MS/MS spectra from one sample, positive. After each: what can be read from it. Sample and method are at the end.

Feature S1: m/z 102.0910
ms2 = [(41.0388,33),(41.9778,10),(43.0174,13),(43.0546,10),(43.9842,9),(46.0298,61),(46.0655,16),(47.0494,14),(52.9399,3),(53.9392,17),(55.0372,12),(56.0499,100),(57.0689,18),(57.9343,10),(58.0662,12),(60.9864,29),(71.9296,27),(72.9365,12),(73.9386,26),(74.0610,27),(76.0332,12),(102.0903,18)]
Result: The ion is C5H12NO+.

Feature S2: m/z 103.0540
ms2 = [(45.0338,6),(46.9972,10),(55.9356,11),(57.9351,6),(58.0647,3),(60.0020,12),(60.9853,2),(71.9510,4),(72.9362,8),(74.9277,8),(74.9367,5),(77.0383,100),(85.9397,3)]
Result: The ion is C8H7+.

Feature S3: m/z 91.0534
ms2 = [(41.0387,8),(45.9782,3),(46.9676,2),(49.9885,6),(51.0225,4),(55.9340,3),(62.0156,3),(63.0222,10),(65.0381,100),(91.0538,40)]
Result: The ion is C7H7+.

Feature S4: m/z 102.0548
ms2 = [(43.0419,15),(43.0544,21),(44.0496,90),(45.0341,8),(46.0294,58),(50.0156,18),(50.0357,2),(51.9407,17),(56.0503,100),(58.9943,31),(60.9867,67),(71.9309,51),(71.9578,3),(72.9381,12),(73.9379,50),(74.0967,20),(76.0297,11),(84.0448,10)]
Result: The ion is C4H8NO2+.
Candidates for C4H7NO2 [M+H]+, with the chance of each: 7% 2-aminobut-3-enoic acid, C=CC(N)C(=O)O; 4% 2-aminobutenoic acid, CC=C(N)C(=O)O; 89% none of these

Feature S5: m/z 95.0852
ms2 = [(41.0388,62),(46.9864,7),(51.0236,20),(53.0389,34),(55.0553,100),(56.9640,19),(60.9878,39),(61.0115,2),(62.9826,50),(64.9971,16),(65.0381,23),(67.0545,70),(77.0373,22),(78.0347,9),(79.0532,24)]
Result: The ion is C7H11+.

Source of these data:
Organism: Homo sapiens
Mass spectrometer: 6545 Q-TOF LC/MS
Study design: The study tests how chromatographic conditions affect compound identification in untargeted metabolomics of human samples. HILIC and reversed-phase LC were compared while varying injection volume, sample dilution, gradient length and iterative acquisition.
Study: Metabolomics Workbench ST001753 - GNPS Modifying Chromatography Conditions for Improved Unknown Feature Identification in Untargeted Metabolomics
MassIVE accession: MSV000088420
